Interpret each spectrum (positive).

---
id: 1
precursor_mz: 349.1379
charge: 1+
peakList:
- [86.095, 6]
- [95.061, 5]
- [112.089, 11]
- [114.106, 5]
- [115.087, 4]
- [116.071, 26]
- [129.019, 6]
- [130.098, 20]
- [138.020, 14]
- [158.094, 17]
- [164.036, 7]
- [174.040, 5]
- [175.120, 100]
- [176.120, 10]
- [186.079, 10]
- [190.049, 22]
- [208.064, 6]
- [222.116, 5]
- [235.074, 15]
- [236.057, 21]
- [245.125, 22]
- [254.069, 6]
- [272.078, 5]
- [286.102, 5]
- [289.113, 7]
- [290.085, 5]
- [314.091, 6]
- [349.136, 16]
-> C12H21N4O8+; most likely C12H20N4O8 as [M+H]+. No structure assigned. Likely class: Carboxylic acids and derivatives. (p = 0.90). tR 0.5 min.
Possible structures for C12H20N4O8 [M+H]+ (probability): N=C(N)NCCCC(NC(=O)C(O)(CC(=O)O)CC(=O)O)C(=O)O 0.26 | N2-(2-Carboxymethyl-2-hydroxysuccinoyl)arginine, COC(=O)C(O)(CC(=O)O)C(=O)NC(CCCNC(=N)N)C(=O)O 0.06 | not listed 0.68

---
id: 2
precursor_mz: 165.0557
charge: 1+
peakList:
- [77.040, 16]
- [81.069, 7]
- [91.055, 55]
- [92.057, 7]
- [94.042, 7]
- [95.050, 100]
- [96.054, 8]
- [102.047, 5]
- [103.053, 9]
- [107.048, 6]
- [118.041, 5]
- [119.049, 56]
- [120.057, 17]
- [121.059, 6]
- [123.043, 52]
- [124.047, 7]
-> Ion formula C9H9O3+; adduct and structure open. (p = 1.00). tR 0.6 min.

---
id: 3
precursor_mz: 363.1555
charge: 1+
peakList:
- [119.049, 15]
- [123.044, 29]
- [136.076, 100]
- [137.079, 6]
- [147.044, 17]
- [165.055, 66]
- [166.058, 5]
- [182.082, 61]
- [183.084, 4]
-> Ion formula C18H23N2O6+; adduct and structure open. Likely class: Carboxylic acids and derivatives. (p = 1.00). tR 0.6 min.

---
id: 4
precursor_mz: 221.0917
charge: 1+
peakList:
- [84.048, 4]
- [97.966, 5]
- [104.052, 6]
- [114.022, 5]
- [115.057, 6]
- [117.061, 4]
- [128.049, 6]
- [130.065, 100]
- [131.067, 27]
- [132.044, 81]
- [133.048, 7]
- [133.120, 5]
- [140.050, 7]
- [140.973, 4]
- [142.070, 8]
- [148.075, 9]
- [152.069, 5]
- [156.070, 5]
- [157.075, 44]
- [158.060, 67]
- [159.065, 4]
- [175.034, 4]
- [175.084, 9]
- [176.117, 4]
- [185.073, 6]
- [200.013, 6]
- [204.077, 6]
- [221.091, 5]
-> C11H13N2O3+; most likely C11H12N2O3 as [M+H]+. No structure assigned. Likely class: Indoles and derivatives. (p = 0.95). tR 0.8 min.
Possible structures for C11H12N2O3 [M+H]+ (probability): Oxindolylalanine, NC(CC1C(=O)Nc2ccccc21)C(=O)O 0.39 | 2-amino-3-(3-hydroxyindol-3-yl)propanoic acid, NC(CC1(O)C=Nc2ccccc21)C(=O)O 0.05 | 2-(3-amino-2-oxo-3,4-dihydro-1H-quinolin-4-yl)acetic acid, NC1C(=O)Nc2ccccc2C1CC(=O)O 0.04 | NC1CC2(O)C(O)c3ccccc3N2C1=O (in silico) 0.03 | not listed 0.49

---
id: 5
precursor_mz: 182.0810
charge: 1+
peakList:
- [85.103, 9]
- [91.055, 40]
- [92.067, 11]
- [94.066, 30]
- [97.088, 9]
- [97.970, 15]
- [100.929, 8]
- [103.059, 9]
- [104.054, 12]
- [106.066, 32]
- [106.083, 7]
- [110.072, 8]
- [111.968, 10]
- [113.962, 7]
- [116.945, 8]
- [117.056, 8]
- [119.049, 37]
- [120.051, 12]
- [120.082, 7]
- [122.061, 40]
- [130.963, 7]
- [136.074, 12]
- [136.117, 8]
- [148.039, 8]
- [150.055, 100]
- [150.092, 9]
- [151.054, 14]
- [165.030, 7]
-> C9H12NO3+; most likely C9H11NO3 as [M+H]+. No structure assigned. (p = 0.82). tR 1.1 min.

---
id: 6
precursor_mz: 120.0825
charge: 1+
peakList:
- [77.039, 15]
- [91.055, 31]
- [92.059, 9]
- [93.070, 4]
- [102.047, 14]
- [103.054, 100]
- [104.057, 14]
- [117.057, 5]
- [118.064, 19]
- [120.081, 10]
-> Ion formula C8H10N+; adduct and structure open. (p = 0.92). tR 1.1 min.

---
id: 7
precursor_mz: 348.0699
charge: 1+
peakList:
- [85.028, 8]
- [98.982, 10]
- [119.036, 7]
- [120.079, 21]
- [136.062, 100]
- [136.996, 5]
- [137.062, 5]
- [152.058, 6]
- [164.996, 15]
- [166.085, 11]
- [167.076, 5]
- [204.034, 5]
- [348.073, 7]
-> C10H14N5O7P, [M+H]+: 3'-AMP or an isomer (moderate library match). Nc1ncnc2c1ncn2C1OC(CO)C(OP(=O)(O)O)C1O. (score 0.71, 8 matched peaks). tR 1.2 min.

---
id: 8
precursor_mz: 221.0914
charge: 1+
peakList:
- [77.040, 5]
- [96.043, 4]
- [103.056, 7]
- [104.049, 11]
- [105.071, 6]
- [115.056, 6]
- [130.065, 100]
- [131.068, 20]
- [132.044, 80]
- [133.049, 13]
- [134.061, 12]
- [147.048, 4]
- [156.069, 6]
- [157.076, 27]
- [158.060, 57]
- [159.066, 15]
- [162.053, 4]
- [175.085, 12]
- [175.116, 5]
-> C11H13N2O3+; most likely C11H12N2O3 as [M+H]+. No structure assigned. Likely class: Indoles and derivatives. (p = 0.95). tR 1.7 min.
Possible structures for C11H12N2O3 [M+H]+ (probability): Oxindolylalanine, NC(CC1C(=O)Nc2ccccc21)C(=O)O 0.39 | 2-amino-3-(3-hydroxyindol-3-yl)propanoic acid, NC(CC1(O)C=Nc2ccccc21)C(=O)O 0.05 | 2-(3-amino-2-oxo-3,4-dihydro-1H-quinolin-4-yl)acetic acid, NC1C(=O)Nc2ccccc2C1CC(=O)O 0.04 | NC1CC2(O)C(O)c3ccccc3N2C1=O (in silico) 0.03 | not listed 0.49

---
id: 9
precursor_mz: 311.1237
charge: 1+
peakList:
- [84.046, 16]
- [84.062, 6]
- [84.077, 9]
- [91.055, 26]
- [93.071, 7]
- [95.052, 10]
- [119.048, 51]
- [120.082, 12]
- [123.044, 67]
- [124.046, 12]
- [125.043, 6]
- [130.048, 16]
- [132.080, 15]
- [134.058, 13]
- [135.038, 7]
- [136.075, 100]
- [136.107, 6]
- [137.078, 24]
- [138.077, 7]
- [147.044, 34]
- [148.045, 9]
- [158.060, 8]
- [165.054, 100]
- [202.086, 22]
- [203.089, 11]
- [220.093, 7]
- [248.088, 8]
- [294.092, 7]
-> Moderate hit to Glutamyltyrosine, NC(CCC(=O)NC(Cc1ccc(O)cc1)C(=O)O)C(=O)O; C14H18N2O6 as [M+H]+. The formula is firmer than the structure. Class: Organic acids and derivatives / Carboxylic acids and derivatives. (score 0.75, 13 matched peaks). tR 2.4 min.

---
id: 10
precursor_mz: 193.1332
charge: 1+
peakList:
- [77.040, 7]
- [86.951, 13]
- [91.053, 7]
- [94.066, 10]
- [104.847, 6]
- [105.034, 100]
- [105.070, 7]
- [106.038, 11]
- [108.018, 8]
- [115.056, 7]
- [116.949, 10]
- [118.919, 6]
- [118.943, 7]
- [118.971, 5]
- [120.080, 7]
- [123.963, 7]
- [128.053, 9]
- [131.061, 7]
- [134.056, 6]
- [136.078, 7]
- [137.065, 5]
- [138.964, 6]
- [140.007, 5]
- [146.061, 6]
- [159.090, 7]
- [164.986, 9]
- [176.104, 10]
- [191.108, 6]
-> C11H17N2O+; most likely C11H16N2O as [M+H]+. No structure assigned. (p = 0.92). tR 2.8 min.

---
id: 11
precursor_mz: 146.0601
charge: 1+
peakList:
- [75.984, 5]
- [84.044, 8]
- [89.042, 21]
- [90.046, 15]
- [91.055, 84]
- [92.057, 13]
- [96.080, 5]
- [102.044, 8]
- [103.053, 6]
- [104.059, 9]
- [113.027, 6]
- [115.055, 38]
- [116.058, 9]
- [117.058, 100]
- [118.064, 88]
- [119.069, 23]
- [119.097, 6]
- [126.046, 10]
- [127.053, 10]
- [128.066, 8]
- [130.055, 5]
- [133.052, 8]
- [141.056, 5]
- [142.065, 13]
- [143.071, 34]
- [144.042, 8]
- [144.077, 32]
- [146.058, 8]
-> Ion formula C9H8NO+; adduct and structure open. Likely class: Indoles and derivatives. Possibly formed in the source. (p = 1.00). tR 3.0 min.

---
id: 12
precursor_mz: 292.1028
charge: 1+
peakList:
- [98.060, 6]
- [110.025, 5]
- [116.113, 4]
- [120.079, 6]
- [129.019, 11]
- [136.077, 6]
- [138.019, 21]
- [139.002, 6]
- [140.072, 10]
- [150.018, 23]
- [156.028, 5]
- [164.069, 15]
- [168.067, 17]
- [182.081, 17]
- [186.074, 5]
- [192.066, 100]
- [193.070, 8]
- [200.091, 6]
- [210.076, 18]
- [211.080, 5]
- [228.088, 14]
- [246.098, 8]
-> Ion formula C11H18NO8+; adduct and structure open. Likely class: Carboxylic acids and derivatives. (p = 1.00). tR 3.4 min.

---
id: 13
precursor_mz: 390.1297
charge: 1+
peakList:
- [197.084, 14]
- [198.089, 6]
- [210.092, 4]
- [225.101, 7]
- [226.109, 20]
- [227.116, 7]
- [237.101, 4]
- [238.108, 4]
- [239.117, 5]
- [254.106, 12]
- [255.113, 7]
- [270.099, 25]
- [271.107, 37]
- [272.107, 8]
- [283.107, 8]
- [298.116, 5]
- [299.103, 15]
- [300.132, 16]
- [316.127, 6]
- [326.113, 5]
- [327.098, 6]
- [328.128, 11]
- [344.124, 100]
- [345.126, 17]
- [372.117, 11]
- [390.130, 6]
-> Tentative composition C18H20N3O7+. Likely class: Carboxylic acids and derivatives. (p = 0.68). tR 3.5 min.

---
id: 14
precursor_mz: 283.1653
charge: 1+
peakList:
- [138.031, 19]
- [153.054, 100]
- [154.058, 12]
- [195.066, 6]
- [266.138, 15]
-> C14H23N2O4+; most likely C14H22N2O4 as [M+H]+. No structure assigned. Likely class: Phenols. (p = 0.96). tR 3.6 min.
Possible structures for C14H22N2O4 [M+H]+ (probability): COc1c(O)ccc(CCC(=O)NCCCCN)c1O (in silico) 0.14 | not listed 0.86

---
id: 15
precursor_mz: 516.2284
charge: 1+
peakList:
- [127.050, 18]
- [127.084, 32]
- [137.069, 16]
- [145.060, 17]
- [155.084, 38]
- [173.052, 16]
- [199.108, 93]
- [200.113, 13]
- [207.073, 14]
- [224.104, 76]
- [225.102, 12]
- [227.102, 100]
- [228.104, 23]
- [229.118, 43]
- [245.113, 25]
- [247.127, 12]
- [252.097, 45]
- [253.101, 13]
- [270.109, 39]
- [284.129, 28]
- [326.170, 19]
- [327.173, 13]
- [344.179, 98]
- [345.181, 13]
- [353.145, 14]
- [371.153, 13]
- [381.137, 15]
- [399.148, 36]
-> C21H34N5O10+; most likely C21H33N5O10 as [M+H]+. No structure assigned. (p = 0.96). tR 4.0 min.

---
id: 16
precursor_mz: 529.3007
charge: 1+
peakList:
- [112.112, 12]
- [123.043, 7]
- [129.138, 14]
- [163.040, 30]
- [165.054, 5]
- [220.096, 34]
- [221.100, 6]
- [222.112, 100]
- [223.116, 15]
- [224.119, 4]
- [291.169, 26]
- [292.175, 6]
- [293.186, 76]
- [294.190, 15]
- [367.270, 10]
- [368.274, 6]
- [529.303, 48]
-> C28H41N4O6+; most likely C28H40N4O6 as [M+H]+. No structure assigned. Likely class: Phenols. (p = 0.96). tR 4.1 min.

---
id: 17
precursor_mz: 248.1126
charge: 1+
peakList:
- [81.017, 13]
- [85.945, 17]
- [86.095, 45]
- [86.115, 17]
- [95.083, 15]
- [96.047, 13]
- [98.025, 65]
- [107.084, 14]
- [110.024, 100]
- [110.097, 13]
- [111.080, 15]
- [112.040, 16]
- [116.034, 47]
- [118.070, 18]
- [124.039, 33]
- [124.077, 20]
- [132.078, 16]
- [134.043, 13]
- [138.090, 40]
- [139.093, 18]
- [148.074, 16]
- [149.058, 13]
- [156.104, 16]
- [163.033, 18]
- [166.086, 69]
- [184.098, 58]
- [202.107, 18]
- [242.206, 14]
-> C10H18NO6+; most likely C10H17NO6 as [M+H]+. No structure assigned. Likely class: Carboxylic acids and derivatives. (p = 0.99). tR 4.4 min.

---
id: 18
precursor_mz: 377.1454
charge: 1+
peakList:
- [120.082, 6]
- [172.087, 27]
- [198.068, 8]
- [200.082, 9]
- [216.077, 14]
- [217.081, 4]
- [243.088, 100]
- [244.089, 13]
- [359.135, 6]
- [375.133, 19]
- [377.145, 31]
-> Tentative: Riboflavin (C17H20N4O6, [M+H]+), Cc1cc2nc3c(=O)[nH]c(=O)nc-3n(CC(O)C(O)C(O)CO)c2cc1C, or a close isomer. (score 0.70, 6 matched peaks). tR 4.5 min.

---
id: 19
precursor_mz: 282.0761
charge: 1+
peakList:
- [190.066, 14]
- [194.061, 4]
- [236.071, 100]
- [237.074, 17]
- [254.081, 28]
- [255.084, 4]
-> C16H12NO4+; most likely C16H11NO4 as [M+H]+. No structure assigned. (p = 0.98). tR 4.5 min.
Possible structures for C16H11NO4 [M+H]+ (probability): 8-hydroxy-4-oxo-5-phenyl-1H-quinoline-2-carboxylic acid, O=C(O)c1cc(=O)c2c(-c3ccccc3)ccc(O)c2[nH]1 0.07 | 4-oxo-8-phenoxy-1H-quinoline-2-carboxylic acid, O=C(O)c1cc(=O)c2cccc(Oc3ccccc3)c2[nH]1 0.04 | not listed 0.89

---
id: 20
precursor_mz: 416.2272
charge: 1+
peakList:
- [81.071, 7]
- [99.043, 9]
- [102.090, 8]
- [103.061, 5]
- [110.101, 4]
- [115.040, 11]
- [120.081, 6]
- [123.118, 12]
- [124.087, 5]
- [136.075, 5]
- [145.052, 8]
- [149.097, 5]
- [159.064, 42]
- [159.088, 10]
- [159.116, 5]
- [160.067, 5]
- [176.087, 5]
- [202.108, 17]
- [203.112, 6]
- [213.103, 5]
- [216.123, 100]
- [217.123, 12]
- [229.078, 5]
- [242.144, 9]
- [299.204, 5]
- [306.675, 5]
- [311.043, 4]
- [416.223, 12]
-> C20H34NO8+; most likely C20H33NO8 as [M+H]+. No structure assigned. (p = 0.93). tR 4.6 min.
Possible structures for C20H33NO8 [M+H]+ (probability): COC(=O)CCC(=O)OCCN1C(C)(C)CC(OC(=O)CCC(=O)O)CC1(C)C (in silico) 0.17 | not listed 0.83

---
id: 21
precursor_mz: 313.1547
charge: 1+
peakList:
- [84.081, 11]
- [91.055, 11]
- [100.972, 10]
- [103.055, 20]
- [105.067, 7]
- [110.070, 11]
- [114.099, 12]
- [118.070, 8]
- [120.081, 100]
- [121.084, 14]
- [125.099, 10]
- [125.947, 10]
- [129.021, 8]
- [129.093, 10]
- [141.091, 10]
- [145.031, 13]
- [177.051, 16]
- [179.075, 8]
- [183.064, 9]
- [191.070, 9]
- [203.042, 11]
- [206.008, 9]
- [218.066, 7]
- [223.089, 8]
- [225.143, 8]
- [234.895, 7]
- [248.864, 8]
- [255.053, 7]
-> C18H21N2O3+; most likely C18H20N2O3 as [M+H]+. No structure assigned. (p = 0.96). tR 4.9 min.
Possible structures for C18H20N2O3 [M+H]+ (probability): Phe-Phe, NC(Cc1ccccc1)C(=O)NC(Cc1ccccc1)C(=O)O 0.26 | not listed 0.74

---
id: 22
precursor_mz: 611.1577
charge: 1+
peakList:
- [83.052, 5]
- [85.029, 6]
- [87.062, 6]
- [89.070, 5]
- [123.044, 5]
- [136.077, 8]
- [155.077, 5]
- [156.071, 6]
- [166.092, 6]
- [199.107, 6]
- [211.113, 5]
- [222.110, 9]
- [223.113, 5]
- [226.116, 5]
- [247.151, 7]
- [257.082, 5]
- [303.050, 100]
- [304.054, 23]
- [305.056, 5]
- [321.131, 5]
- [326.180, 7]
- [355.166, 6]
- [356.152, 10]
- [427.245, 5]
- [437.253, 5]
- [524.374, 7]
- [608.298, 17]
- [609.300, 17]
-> Ion formula C27H31O16+; adduct and structure open. (p = 0.94). tR 5.0 min.

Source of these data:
Source: Solanum tuberosum
Acquired on: maXis Impact
Strain: Russet Burbank
Flesh color: White
Method: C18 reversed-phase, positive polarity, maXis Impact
Treatment: raw (unprocessed)
Material: potato tuber
Project: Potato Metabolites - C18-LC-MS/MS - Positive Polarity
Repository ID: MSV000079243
